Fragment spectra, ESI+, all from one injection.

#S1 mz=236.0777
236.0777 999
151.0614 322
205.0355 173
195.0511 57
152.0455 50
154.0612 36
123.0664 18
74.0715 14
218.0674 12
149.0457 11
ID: Likely formula C9H9N5O3 ([M+H]+, ion C9H10N5O3+). Estimated probability 0.90. Retention time: 103 s.
Peaks: 236.0777 C9H10N5O3+ precursor; 205.0355 C8H5N4O3+ (loss of CH5N); 195.0511 C7H7N4O3+ (loss of C2H3N); 154.0612 C6H8N3O2+ (loss of C3H2N2O); 152.0455 C6H6N3O2+ (loss of C3H4N2O); 151.0614 C6H7N4O+ (loss of C3H3NO2); 123.0664 C5H7N4+ (loss of C4H3NO3)

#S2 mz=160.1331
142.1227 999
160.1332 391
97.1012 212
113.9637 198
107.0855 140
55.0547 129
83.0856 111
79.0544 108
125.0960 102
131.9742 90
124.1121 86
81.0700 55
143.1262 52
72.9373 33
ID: 8-aminooctanoic acid, C8H17NO2, [M+H]+, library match (level 2). SMILES NCCCCCCCC(=O)O. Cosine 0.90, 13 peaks. Retention time: 45 s.
Peaks: 160.1332 C8H18NO2+ precursor; 142.1227 C8H16NO+ (loss of H2O); 125.0960 C8H13O+ (loss of H2O + NH3); 124.1121 C8H14N+ (loss of 2 H2O); 107.0855 C8H11+ (loss of 2 H2O + NH3); 97.1012 C7H13+ (loss of CH5NO2); 83.0856 C6H11+ (loss of C2H7NO2); 81.0700 C6H9+ (loss of C2H9NO2); 79.0544 C6H7+ (loss of C2H11NO2); 55.0547 C4H7+ (loss of C4H11NO2)

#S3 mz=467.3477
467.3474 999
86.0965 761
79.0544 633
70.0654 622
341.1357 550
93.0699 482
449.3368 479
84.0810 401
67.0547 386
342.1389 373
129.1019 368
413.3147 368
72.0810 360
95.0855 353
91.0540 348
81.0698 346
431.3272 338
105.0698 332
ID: Best ion formula, uncertain: C26H47N2O5+. Another ion of the same compound would help confirm this. Estimated probability 0.66. Retention time: 111 s.
Peaks: 467.3474 C26H47N2O5+ precursor; 449.3368 C26H45N2O4+ (loss of H2O); 431.3272 C26H43N2O3+ (loss of 2 H2O); 413.3147 C26H41N2O2+ (loss of 3 H2O); 129.1019 C6H13N2O+; 105.0698 C8H9+; 95.0855 C7H11+; 93.0699 C7H9+; 91.0540 C7H7+; 86.0965 C5H12N+; 84.0810 C5H10N+; 81.0698 C6H9+; 79.0544 C6H7+; 72.0810 C4H10N+; 70.0654 C4H8N+; 67.0547 C5H7+

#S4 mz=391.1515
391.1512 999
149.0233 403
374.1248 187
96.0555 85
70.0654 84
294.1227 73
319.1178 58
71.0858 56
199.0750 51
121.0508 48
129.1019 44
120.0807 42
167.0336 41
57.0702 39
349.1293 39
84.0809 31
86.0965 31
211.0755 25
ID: Likely formula C20H18N6O3 ([M+H]+, ion C20H19N6O3+). Estimated probability 0.98. Retention time: 93 s.
Peaks: 391.1512 C20H19N6O3+ precursor; 374.1248 C20H16N5O3+ (loss of NH3); 349.1293 C19H17N4O3+ (loss of CH2N2); 319.1178 C18H15N4O2+ (loss of C2H4N2O); 294.1227 C17H16N3O2+ (loss of C3H3N3O); 211.0755 C14H11O2+ (loss of C6H8N6O); 199.0750 C13H11O2+ (loss of C7H8N6O); 149.0233 C8H5O3+; 121.0508 C5H5N4+; 120.0807 C8H10N+; 96.0555 C4H6N3+; 84.0809 C5H10N+; 71.0858 C5H11+; 70.0654 C4H8N+; 57.0702 C4H9+

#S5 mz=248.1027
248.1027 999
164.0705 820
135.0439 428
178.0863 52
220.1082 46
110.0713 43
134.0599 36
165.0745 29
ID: Best ion formula, uncertain: C12H14N3O3+. Estimated probability 0.90. Retention time: 96 s.
Peaks: 248.1027 C12H14N3O3+ precursor; 220.1082 C11H14N3O2+ (loss of CO); 178.0863 C10H12NO2+ (loss of C2H2N2O); 164.0705 C9H10NO2+ (loss of C3H4N2O); 135.0439 C8H7O2+ (loss of C4H7N3O); 134.0599 C8H8NO+ (loss of C4H6N2O2); 110.0713 C5H8N3+ (loss of C7H6O3)

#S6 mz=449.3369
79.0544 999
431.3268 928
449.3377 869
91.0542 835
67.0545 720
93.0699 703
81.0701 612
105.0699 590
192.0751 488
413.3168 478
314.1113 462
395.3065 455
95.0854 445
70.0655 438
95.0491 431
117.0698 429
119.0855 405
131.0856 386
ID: The ion is C26H45N2O4+. Estimated probability 0.98. Retention time: 123 s.
Peaks: 449.3377 C26H45N2O4+ precursor; 431.3268 C26H43N2O3+ (loss of H2O); 413.3168 C26H41N2O2+ (loss of 2 H2O); 395.3065 C26H39N2O+ (loss of 3 H2O); 131.0856 C10H11+; 119.0855 C9H11+; 117.0698 C9H9+; 105.0699 C8H9+; 95.0854 C7H11+; 95.0491 C6H7O+; 93.0699 C7H9+; 91.0542 C7H7+; 81.0701 C6H9+; 79.0544 C6H7+; 70.0655 C4H8N+; 67.0545 C5H7+

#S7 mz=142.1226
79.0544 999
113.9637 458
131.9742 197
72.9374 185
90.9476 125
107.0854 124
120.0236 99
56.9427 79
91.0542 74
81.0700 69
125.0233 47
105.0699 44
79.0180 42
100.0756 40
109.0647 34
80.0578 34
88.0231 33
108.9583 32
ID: The ion is C8H16NO+. Estimated probability 0.99. Retention time: 29 s.
Peaks: 107.0854 C8H11+ (loss of H2O + NH3); 100.0756 C5H10NO+ (loss of C3H6); 81.0700 C6H9+ (loss of C2H7NO); 79.0544 C6H7+ (loss of C2H9NO)

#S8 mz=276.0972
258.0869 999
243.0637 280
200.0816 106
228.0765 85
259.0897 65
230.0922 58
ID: Likely formula C13H13N3O4 ([M+H]+, ion C13H14N3O4+). Estimated probability 0.94. Retention time: 98 s.
Peaks: 258.0869 C13H12N3O3+ (loss of H2O); 243.0637 C12H9N3O3+•; 230.0922 C12H12N3O2+ (loss of CH2O2); 228.0765 C12H10N3O2+ (loss of CH4O2); 200.0816 C11H10N3O+ (loss of C2H4O3)

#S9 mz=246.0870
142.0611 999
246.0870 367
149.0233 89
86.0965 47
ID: Best ion formula, uncertain: C12H12N3O3+. Another ion of the same compound would help confirm this. Estimated probability 0.83. Retention time: 102 s.
Peaks: 246.0870 C12H12N3O3+ precursor; 149.0233 C8H5O3+ (loss of C4H7N3); 142.0611 C5H8N3O2+ (loss of C7H4O)

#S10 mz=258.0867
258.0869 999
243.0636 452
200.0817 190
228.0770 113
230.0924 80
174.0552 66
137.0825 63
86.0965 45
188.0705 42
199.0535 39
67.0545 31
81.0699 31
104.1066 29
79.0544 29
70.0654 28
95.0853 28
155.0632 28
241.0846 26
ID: The ion is C13H12N3O3+. Estimated probability 0.95. Retention time: 99 s.
Peaks: 258.0869 C13H12N3O3+ precursor; 243.0636 C12H9N3O3+•; 230.0924 C12H12N3O2+ (loss of CO); 228.0770 C12H10N3O2+ (loss of CH2O); 200.0817 C11H10N3O+ (loss of C2H2O2); 188.0705 C11H10NO2+ (loss of C2H2N2O); 174.0552 C10H8NO2+ (loss of C3H4N2O); 79.0544 C6H7+ (loss of C7H5N3O3); 67.0545 C5H7+ (loss of C8H5N3O3)

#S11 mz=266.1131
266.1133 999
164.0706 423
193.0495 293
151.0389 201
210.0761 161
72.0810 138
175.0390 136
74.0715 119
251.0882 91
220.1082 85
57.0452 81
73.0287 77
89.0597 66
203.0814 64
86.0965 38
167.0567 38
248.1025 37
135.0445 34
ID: Likely formula C12H15N3O4 ([M+H]+, ion C12H16N3O4+). Likely class: Carboxylic acids and derivatives. Estimated probability 0.97. Retention time: 96 s.
Peaks: 266.1133 C12H16N3O4+ precursor; 248.1025 C12H14N3O3+ (loss of H2O); 220.1082 C11H14N3O2+ (loss of CH2O2); 210.0761 C10H12NO4+ (loss of C2H4N2); 203.0814 C11H11N2O2+ (loss of CH5NO2); 193.0495 C10H9O4+ (loss of C2H7N3); 175.0390 C10H7O3+ (loss of C2H9N3O); 164.0706 C9H10NO2+ (loss of C3H6N2O2); 151.0389 C8H7O3+ (loss of C4H9N3O); 135.0445 C8H7O2+ (loss of C4H9N3O2); 89.0597 C4H9O2+ (loss of C8H7N3O2); 86.0965 C5H12N+ (loss of C7H4N2O4); 73.0287 C3H5O2+ (loss of C9H11N3O2); 72.0810 C4H10N+ (loss of C8H6N2O4); 57.0452 C2H5N2+

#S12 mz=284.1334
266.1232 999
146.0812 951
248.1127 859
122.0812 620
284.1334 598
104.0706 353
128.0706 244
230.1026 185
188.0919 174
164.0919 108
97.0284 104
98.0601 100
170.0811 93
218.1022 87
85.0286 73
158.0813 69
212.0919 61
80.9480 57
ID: [M+H]+ of C10H21NO8; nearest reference O=CC(NCC(O)C(O)CO)C(O)C(O)C(O)CO, or a close isomer. Retention time: 16 s.
Peaks: 284.1334 C10H22NO8+ precursor; 266.1232 C10H20NO7+ (loss of H2O); 248.1127 C10H18NO6+ (loss of 2 H2O); 230.1026 C10H16NO5+ (loss of 3 H2O); 218.1022 C9H16NO5+ (loss of CH6O3); 212.0919 C10H14NO4+ (loss of H8O4); 188.0919 C8H14NO4+ (loss of C2H8O4); 170.0811 C8H12NO3+ (loss of C2H10O5); 164.0919 C6H14NO4+ (loss of C4H8O4); 158.0813 C7H12NO3+ (loss of C3H10O5); 146.0812 C6H12NO3+ (loss of C4H10O5); 128.0706 C6H10NO2+ (loss of C4H12O6); 122.0812 C4H12NO3+ (loss of C6H10O5); 104.0706 C4H10NO2+ (loss of C6H12O6); 98.0601 C5H8NO+ (loss of C5H14O7); 97.0284 C5H5O2+ (loss of C5H17NO6); 85.0286 C4H5O2+ (loss of C6H17NO6)

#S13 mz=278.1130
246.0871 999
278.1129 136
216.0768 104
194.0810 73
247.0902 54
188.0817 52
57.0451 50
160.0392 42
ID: The ion is C13H16N3O4+. Estimated probability 0.99. Retention time: 124 s.
Peaks: 278.1129 C13H16N3O4+ precursor; 246.0871 C12H12N3O3+ (loss of CH4O); 216.0768 C11H10N3O2+ (loss of C2H6O2); 194.0810 C10H12NO3+ (loss of C3H4N2O); 188.0817 C10H10N3O+ (loss of C3H6O3); 160.0392 C9H6NO2+ (loss of C4H10N2O2); 57.0451 C2H5N2+

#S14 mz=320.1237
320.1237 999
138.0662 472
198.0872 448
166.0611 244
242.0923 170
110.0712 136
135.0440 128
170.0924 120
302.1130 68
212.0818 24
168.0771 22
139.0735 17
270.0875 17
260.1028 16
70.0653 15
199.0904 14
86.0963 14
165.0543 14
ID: Likely formula C15H17N3O5 ([M+H]+, ion C15H18N3O5+). Estimated probability 0.82. Retention time: 113 s.
Peaks: 320.1237 C15H18N3O5+ precursor; 302.1130 C15H16N3O4+ (loss of H2O); 242.0923 C13H12N3O2+ (loss of C2H6O3); 212.0818 C12H10N3O+ (loss of C3H8O4); 198.0872 C8H12N3O3+ (loss of C7H6O2); 170.0924 C7H12N3O2+ (loss of C8H6O3); 168.0771 C7H10N3O2+ (loss of C8H8O3); 166.0611 C7H8N3O2+ (loss of C8H10O3); 138.0662 C6H8N3O+ (loss of C9H10O4); 135.0440 C8H7O2+ (loss of C7H11N3O3); 110.0712 C5H8N3+

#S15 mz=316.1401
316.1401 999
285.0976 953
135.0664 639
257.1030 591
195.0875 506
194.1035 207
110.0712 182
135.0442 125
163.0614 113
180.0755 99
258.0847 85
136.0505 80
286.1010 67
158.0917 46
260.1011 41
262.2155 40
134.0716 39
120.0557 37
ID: The ion is C15H18N5O3+. Estimated probability 0.98. Retention time: 123 s.
Peaks: 316.1401 C15H18N5O3+ precursor; 285.0976 C14H13N4O3+ (loss of CH5N); 257.1030 C13H13N4O2+ (loss of C2H5NO); 195.0875 C8H11N4O2+ (loss of C7H7NO); 194.1035 C8H12N5O+ (loss of C7H6O2); 163.0614 C7H7N4O+ (loss of C8H11NO2); 158.0917 C6H12N3O2+ (loss of C9H6N2O); 136.0505 C6H6N3O+ (loss of C9H12N2O2); 135.0664 C6H7N4+ (loss of C9H11NO3); 135.0442 C8H7O2+ (loss of C7H11N5O); 134.0716 C7H8N3+ (loss of C8H10N2O3); 110.0712 C5H8N3+

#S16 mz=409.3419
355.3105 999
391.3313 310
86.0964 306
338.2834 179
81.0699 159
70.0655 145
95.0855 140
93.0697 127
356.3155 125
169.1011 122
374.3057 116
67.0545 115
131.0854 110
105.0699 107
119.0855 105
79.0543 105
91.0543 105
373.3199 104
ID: Likely formula C24H44N2O3 ([M+H]+, ion C24H45N2O3+). Estimated probability 0.85. Retention time: 119 s.
Peaks: 391.3313 C24H43N2O2+ (loss of H2O); 374.3057 C24H40NO2+ (loss of H2O + NH3); 373.3199 C24H41N2O+ (loss of 2 H2O); 355.3105 C24H39N2+ (loss of 3 H2O); 338.2834 C24H36N+ (loss of H9NO3); 169.1011 C13H13+; 131.0854 C10H11+; 119.0855 C9H11+; 105.0699 C8H9+; 95.0855 C7H11+; 93.0697 C7H9+; 91.0543 C7H7+; 86.0964 C5H12N+; 81.0699 C6H9+; 79.0543 C6H7+; 70.0655 C4H8N+; 67.0545 C5H7+

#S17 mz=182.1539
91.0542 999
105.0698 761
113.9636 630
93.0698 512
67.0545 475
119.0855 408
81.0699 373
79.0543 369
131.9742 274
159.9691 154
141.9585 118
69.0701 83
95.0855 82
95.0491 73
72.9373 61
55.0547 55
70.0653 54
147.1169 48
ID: The ion is C11H20NO+. Estimated probability 1.00. Retention time: 108 s.
Peaks: 147.1169 C11H15+ (loss of H2O + NH3); 119.0855 C9H11+ (loss of C2H9NO); 105.0698 C8H9+ (loss of C3H11NO); 95.0855 C7H11+ (loss of C4H9NO); 95.0491 C6H7O+ (loss of C5H13N); 93.0698 C7H9+ (loss of C4H11NO); 91.0542 C7H7+ (loss of C4H13NO); 81.0699 C6H9+ (loss of C5H11NO); 79.0543 C6H7+ (loss of C5H13NO); 70.0653 C4H8N+ (loss of C7H12O); 69.0701 C5H9+ (loss of C6H11NO); 67.0545 C5H7+ (loss of C6H13NO); 55.0547 C4H7+ (loss of C7H13NO)

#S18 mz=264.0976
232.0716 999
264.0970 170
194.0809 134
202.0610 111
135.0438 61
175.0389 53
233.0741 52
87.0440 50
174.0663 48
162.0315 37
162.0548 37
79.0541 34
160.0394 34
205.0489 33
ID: Likely formula C12H13N3O4 ([M+H]+, ion C12H14N3O4+). Likely class: Carboxylic acids and derivatives. Estimated probability 0.99. Retention time: 110 s.
Peaks: 264.0970 C12H14N3O4+ precursor; 232.0716 C11H10N3O3+ (loss of CH4O); 202.0610 C10H8N3O2+ (loss of C2H6O2); 194.0809 C10H12NO3+ (loss of C2H2N2O); 175.0389 C10H7O3+ (loss of C2H7N3O); 174.0663 C9H8N3O+ (loss of C3H6O3); 135.0438 C8H7O2+ (loss of C4H7N3O2); 87.0440 C4H7O2+ (loss of C8H7N3O2)
Structure candidates for C12H13N3O4 [M+H]+, most likely first: COC1(Cc2ccc3c(c2)OCO3)N=C(N)NC1=O (in silico): 0.12; something else: 0.88

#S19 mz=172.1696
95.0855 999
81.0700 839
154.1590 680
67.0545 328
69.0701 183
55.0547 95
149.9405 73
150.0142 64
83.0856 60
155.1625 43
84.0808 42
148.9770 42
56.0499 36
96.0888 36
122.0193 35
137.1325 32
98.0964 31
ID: Likely formula C10H21NO ([M+H]+, ion C10H22NO+). Estimated probability 0.91. Retention time: 104 s.
Peaks: 154.1590 C10H20N+ (loss of H2O); 95.0855 C7H11+ (loss of C3H11NO); 84.0808 C5H10N+ (loss of C5H12O); 83.0856 C6H11+ (loss of C4H11NO); 81.0700 C6H9+ (loss of C4H13NO); 69.0701 C5H9+ (loss of C5H13NO); 67.0545 C5H7+ (loss of C5H15NO); 55.0547 C4H7+ (loss of C6H15NO)

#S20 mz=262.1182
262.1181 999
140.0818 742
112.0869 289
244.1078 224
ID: The ion is C13H16N3O3+. Estimated probability 0.95. Retention time: 100 s.
Peaks: 262.1181 C13H16N3O3+ precursor; 244.1078 C13H14N3O2+ (loss of H2O); 140.0818 C6H10N3O+ (loss of C7H6O2); 112.0869 C5H10N3+ (loss of C8H6O3)

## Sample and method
Source given for the study: environmental samples
Acquired on: Q Exactive
Preparation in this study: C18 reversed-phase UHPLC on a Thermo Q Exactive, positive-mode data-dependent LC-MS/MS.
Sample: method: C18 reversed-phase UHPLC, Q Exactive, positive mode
Data set: EMP 500 Metabolomics
MassIVE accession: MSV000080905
